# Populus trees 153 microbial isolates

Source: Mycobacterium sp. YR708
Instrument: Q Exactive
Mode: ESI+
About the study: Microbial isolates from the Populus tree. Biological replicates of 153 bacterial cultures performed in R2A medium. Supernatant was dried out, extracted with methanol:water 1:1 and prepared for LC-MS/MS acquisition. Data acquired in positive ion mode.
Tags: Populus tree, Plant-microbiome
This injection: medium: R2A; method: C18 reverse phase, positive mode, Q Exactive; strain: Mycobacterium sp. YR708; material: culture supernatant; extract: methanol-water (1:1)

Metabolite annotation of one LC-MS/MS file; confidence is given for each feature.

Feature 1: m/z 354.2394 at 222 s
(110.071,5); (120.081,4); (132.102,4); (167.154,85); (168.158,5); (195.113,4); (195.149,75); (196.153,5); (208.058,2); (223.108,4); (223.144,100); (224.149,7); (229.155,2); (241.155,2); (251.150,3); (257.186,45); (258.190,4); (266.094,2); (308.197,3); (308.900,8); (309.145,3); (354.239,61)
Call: Likely formula C18H31N3O4 ([M+H]+, ion C18H32N3O4+). Class: Carboxylic acids and derivatives. Confidence 0.91.
Peak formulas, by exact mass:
  110.071 = C5H8N3+
  167.154 = C10H19N2+
  195.149 = C11H19N2O+
  223.108 = C11H15N2O3+
  223.144 = C12H19N2O2+
  257.186 = C13H25N2O3+ (loss of C5H7NO)
  354.239 = C18H32N3O4+ (precursor)

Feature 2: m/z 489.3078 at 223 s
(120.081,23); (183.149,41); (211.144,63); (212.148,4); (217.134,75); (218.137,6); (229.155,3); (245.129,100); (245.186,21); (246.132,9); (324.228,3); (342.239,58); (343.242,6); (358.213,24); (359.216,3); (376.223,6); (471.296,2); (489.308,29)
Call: Likely formula C26H40N4O5 ([M+H]+, ion C26H41N4O5+). Class: Polypeptides. Confidence 1.00.
Peak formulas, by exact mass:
  183.149 = C10H19N2O+
  211.144 = C11H19N2O2+
  217.134 = C13H17N2O+
  245.129 = C14H17N2O2+
  245.186 = C12H25N2O3+
  342.239 = C17H32N3O4+
  358.213 = C20H28N3O3+
  376.223 = C20H30N3O4+
  489.308 = C26H41N4O5+ (precursor)

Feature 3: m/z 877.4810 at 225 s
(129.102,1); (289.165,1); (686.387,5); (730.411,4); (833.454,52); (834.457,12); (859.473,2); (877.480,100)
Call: Likely formula C43H66N8O10 ([M+Na]+, ion C43H66N8NaO10+). Confidence 0.97.
Peak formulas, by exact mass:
  730.411 = C34H57N7NaO9+
  877.480 = C43H66N8NaO10+ (precursor)

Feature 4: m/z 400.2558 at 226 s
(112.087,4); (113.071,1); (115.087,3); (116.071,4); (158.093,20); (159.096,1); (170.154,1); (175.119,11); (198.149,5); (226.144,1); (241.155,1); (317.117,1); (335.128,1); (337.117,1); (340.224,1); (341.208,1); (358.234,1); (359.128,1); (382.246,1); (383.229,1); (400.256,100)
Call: Likely formula C18H33N5O5 ([M+H]+, ion C18H34N5O5+). Class: Carboxylic acids and derivatives. Confidence 0.97.
Peak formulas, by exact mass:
  112.087 = C5H10N3+
  115.087 = C5H11N2O+
  116.071 = C5H10NO2+
  158.093 = C6H12N3O2+
  175.119 = C6H15N4O2+
  198.149 = C11H20NO2+
  226.144 = C12H20NO3+
  340.224 = C17H30N3O4+ (loss of CH4N2O)
  341.208 = C17H29N2O5+ (loss of CH5N3)
  382.246 = C18H32N5O4+ (loss of H2O)
  383.229 = C18H31N4O5+ (loss of NH3)
  400.256 = C18H34N5O5+ (precursor)

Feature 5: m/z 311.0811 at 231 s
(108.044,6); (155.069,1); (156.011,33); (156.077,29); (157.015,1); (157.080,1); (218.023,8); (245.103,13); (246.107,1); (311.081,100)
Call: Putatively Sulfadimethoxine (C12H14N4O4S, [M+H]+): COc1cc(NS(=O)(=O)c2ccc(N)cc2)nc(OC)n1. Compound class: Benzenoids / Benzene and substituted derivatives.
Peak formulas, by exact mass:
  108.044 = C6H6NO+
  156.011 = C6H6NO2S+ from *S(=O)(=O)c1ccc(N)cc1
  156.077 = C6H10N3O2+ from *Nc1cc(OC)nc(OC)n1
  218.023 = C6H8N3O4S+ from *S(=O)(=O)Nc1cc(OC)nc(OC)n1
  245.103 = C12H13N4O2+ (loss of H2O2S)
  311.081 = C12H15N4O4S+ (precursor)

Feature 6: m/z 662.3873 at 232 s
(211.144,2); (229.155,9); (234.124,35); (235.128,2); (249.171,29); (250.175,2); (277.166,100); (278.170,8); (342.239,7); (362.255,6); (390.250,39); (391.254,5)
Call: No annotation.

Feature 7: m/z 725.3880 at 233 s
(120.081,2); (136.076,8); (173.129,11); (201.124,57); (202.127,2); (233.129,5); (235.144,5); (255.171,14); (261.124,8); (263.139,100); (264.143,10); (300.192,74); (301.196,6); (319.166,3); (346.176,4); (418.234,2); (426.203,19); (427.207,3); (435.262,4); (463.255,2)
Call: Likely formula C37H52N6O9 ([M+H]+, ion C37H53N6O9+). Class: Carboxylic acids and derivatives. Confidence 0.98.
Structure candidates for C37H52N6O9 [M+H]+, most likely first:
  CC(C)CC(NC(=O)C(N)CO)C(=O)NC(C(=O)NC(Cc1ccc(O)cc1)C(=O)N1CCCC1C(=O)NC(Cc1ccccc1)C(=O)O)C(C)C (in silico) (0.10)
  not listed (0.90)
Peak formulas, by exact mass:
  136.076 = C8H10NO+
  173.129 = C8H17N2O2+
  201.124 = C9H17N2O3+
  233.129 = C13H17N2O2+
  235.144 = C13H19N2O2+
  255.171 = C13H23N2O3+
  261.124 = C14H17N2O3+
  263.139 = C14H19N2O3+
  300.192 = C14H26N3O4+
  426.203 = C23H28N3O5+

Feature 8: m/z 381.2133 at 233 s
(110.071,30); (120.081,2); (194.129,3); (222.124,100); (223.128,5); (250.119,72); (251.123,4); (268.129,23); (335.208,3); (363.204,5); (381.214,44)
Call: Likely formula C18H28N4O5 ([M+H]+, ion C18H29N4O5+). Class: Carboxylic acids and derivatives. Confidence 0.99.
Peak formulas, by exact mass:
  110.071 = C5H8N3+
  222.124 = C11H16N3O2+
  250.119 = C12H16N3O3+
  268.129 = C12H18N3O4+
  363.204 = C18H27N4O4+ (loss of H2O)
  381.214 = C18H29N4O5+ (precursor)

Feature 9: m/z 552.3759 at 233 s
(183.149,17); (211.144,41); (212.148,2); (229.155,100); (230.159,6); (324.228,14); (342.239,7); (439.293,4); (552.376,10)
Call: Likely formula C28H49N5O6 ([M+H]+, ion C28H50N5O6+). Class: Carboxylic acids and derivatives. Confidence 0.98.
Structure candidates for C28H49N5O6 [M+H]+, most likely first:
  CC(C)CC(N)C(=O)N1CCCC1C(=O)NC(CC(C)C)C(=O)N1CCCC1C(=O)NC(CC(C)C)C(=O)O (0.33)
  CCC(C)C(N)C(=O)N1CCCC1C(=O)NC(C(=O)N1CCCC1C(=O)NC(C(=O)O)C(C)CC)C(C)CC (in silico) (0.10)
  not listed (0.57)
Peak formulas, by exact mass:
  183.149 = C10H19N2O+
  211.144 = C11H19N2O2+
  229.155 = C11H21N2O3+
  324.228 = C17H30N3O3+
  342.239 = C17H32N3O4+
  552.376 = C28H50N5O6+ (precursor)

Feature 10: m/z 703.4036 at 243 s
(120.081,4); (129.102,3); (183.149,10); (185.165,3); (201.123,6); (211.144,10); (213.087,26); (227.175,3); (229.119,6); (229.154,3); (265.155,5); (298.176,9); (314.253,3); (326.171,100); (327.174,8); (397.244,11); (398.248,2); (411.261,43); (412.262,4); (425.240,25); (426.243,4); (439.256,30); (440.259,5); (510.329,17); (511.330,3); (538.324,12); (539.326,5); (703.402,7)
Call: Likely formula C35H54N6O9 ([M+H]+, ion C35H55N6O9+). Confidence 0.98.
Peak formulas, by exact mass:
  183.149 = C10H19N2O+
  201.123 = C9H17N2O3+
  211.144 = C11H19N2O2+
  213.087 = C9H13N2O4+
  229.119 = C10H17N2O4+
  265.155 = C14H21N2O3+
  298.176 = C14H24N3O4+
  326.171 = C15H24N3O5+
  425.240 = C20H33N4O6+
  439.256 = C21H35N4O6+
  510.329 = C25H44N5O6+
  538.324 = C26H44N5O7+
  703.402 = C35H55N6O9+ (precursor)

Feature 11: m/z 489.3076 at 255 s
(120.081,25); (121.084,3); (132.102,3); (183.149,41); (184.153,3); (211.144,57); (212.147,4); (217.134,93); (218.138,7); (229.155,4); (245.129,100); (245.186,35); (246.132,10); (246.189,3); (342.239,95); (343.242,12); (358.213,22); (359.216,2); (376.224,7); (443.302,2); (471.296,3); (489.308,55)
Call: Likely formula C26H40N4O5 ([M+H]+, ion C26H41N4O5+). Class: Polypeptides. Confidence 1.00.
Peak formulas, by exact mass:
  183.149 = C10H19N2O+
  211.144 = C11H19N2O2+
  217.134 = C13H17N2O+
  229.155 = C11H21N2O3+
  245.129 = C14H17N2O2+
  245.186 = C12H25N2O3+
  342.239 = C17H32N3O4+
  358.213 = C20H28N3O3+
  376.224 = C20H30N3O4+
  489.308 = C26H41N4O5+ (precursor)

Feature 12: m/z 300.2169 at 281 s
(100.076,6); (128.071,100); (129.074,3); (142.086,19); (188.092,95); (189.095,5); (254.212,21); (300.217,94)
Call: Likely formula C16H29NO4 ([M+H]+, ion C16H30NO4+). Class: Carboxylic acids and derivatives. Confidence 0.99.
Structure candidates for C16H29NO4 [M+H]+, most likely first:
  4-(2-ethylhexoxy)-4-oxo-2-pyrrolidin-1-ylbutanoic acid, CCCCC(CC)COC(=O)CC(C(=O)O)N1CCCC1 (0.22)
  CCCCC(CC)COC(=O)CCN1CCCC1C(=O)O (in silico) (0.08)
  not listed (0.70)
Peak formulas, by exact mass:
  100.076 = C5H10NO+
  128.071 = C6H10NO2+
  142.086 = C7H12NO2+
  188.092 = C8H14NO4+
  254.212 = C15H28NO2+ (loss of CH2O2)
  300.217 = C16H30NO4+ (precursor)

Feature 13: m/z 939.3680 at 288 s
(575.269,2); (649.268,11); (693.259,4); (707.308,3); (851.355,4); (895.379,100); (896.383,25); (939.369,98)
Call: Unassigned.

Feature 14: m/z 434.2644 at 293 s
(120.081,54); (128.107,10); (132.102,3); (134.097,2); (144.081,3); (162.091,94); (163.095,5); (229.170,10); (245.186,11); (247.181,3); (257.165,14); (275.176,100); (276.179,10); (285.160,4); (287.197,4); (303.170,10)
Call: Likely formula C23H35N3O5 ([M+H]+, ion C23H36N3O5+). Confidence 0.99.
Peak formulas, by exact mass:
  128.107 = C7H14NO+
  162.091 = C10H12NO+
  229.170 = C15H21N2+
  245.186 = C12H25N2O3+
  257.165 = C16H21N2O+
  275.176 = C16H23N2O2+
  303.170 = C17H23N2O3+

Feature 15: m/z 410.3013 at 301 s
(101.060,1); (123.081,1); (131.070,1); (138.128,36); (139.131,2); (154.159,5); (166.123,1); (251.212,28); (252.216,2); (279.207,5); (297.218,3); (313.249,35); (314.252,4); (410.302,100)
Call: Likely formula C22H39N3O4 ([M+H]+, ion C22H40N3O4+). Class: Carboxylic acids and derivatives. Confidence 0.90.
Peak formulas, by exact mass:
  138.128 = C9H16N+
  154.159 = C10H20N+
  251.212 = C15H27N2O+
  279.207 = C16H27N2O2+
  297.218 = C16H29N2O3+
  313.249 = C17H33N2O3+ (loss of C5H7NO)
  410.302 = C22H40N3O4+ (precursor)

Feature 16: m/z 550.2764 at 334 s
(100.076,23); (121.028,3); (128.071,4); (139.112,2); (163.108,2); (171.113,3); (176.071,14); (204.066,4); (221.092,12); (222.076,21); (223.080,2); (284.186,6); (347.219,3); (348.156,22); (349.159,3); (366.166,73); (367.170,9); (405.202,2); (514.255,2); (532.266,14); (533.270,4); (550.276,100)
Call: Likely formula C27H39N3O9 ([M+H]+, ion C27H40N3O9+). Class: Carboxylic acids and derivatives. Confidence 0.98.
Structure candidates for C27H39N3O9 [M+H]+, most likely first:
  CC1OC(c2ccccc2O)=NC1C(=O)NC(CCCCN(O)C(=O)CCCCCCCCC(=O)O)C(=O)O (in silico) (0.08)
  CC1(C(=O)NC(CCCCN(O)C(=O)CCCCCCCCC(=O)O)C(=O)O)COC(c2ccccc2O)=N1 (in silico) (0.05)
  not listed (0.87)
Peak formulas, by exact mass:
  100.076 = C5H10NO+
  128.071 = C6H10NO2+
  176.071 = C10H10NO2+
  204.066 = C11H10NO3+
  221.092 = C11H13N2O3+
  222.076 = C11H12NO4+
  284.186 = C15H26NO4+
  347.219 = C16H31N2O6+
  348.156 = C17H22N3O5+
  366.166 = C17H24N3O6+
  532.266 = C27H38N3O8+ (loss of H2O)
  550.276 = C27H40N3O9+ (precursor)

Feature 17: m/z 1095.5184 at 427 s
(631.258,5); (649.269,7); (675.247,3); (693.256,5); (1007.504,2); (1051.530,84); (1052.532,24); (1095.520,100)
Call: Unknown.

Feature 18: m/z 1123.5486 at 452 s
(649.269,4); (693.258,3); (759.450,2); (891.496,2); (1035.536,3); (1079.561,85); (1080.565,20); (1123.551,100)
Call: No annotation.

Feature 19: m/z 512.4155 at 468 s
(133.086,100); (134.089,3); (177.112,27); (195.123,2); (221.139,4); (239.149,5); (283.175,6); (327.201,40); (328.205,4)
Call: Likely formula C26H54O8 ([M+NH4]+, ion C26H58NO8+). Class: Organooxygen compounds. Confidence 0.96.
Structure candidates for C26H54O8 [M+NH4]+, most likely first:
  Dodecylheptaglycol, CCCCCCCCCCCCOCCOCCOCCOCCOCCOCCOCCO (0.38)
  CCCCCCCCCCC(C)OCCOCCOCCOCCOCCOCCOCCO (in silico) (0.04)
  CCCCCCCC(CCCC)OCCOCCOCCOCCOCCOCCOCCO (0.04)
  not listed (0.54)
Peak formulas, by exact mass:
  133.086 = C6H13O3+
  177.112 = C8H17O4+
  221.139 = C10H21O5+
  239.149 = C10H23O6+
  283.175 = C12H27O7+
  327.201 = C14H31O8+

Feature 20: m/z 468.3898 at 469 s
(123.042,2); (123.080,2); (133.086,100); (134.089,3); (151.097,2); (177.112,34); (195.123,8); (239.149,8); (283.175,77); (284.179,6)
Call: Likely formula C24H50O7 ([M+NH4]+, ion C24H54NO7+). Class: Organooxygen compounds. Confidence 0.96.
Structure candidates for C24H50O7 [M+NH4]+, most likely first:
  Hexaethylene glycol monododecyl ether, CCCCCCCCCCCCOCCOCCOCCOCCOCCOCCO (0.30)
  CCCCCCCCCCC(C)OCCOCCOCCOCCOCCOCCO (in silico) (0.07)
  CC(C)CC(C)CC(CC(C)C)OCCOCCOCCOCCOCCOCCO (0.07)
  not listed (0.56)
Peak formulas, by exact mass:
  195.123 = C8H19O5+
  239.149 = C10H23O6+
  283.175 = C12H27O7+

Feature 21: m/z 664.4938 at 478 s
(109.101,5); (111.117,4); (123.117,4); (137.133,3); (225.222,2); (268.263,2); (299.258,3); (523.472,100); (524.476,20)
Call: phosphatidylethanolamine; PE 30:0; C35H70NO8P; [M+H]+.
Peak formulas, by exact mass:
  109.101 = C8H13+
  111.117 = C8H15+
  523.472 = C33H63O4+

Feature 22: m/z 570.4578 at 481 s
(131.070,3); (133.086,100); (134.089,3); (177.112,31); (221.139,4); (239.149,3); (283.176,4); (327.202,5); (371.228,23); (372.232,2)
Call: Likely formula C29H60O9 ([M+NH4]+, ion C29H64NO9+). Class: Organooxygen compounds. Confidence 0.92.
Structure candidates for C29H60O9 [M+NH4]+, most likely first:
  CCCCCCCCCCCC(C)OCCOCCOCCOCCOCCOCCOCCOCCO (0.27)
  CCCCCCCCCCCCCOCCOCCOCCOCCOCCOCCOCCOCCO (0.18)
  not listed (0.55)
Peak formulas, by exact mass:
  133.086 = C6H13O3+
  177.112 = C8H17O4+
  221.139 = C10H21O5+
  283.176 = C12H27O7+
  327.202 = C14H31O8+
  371.228 = C16H35O9+
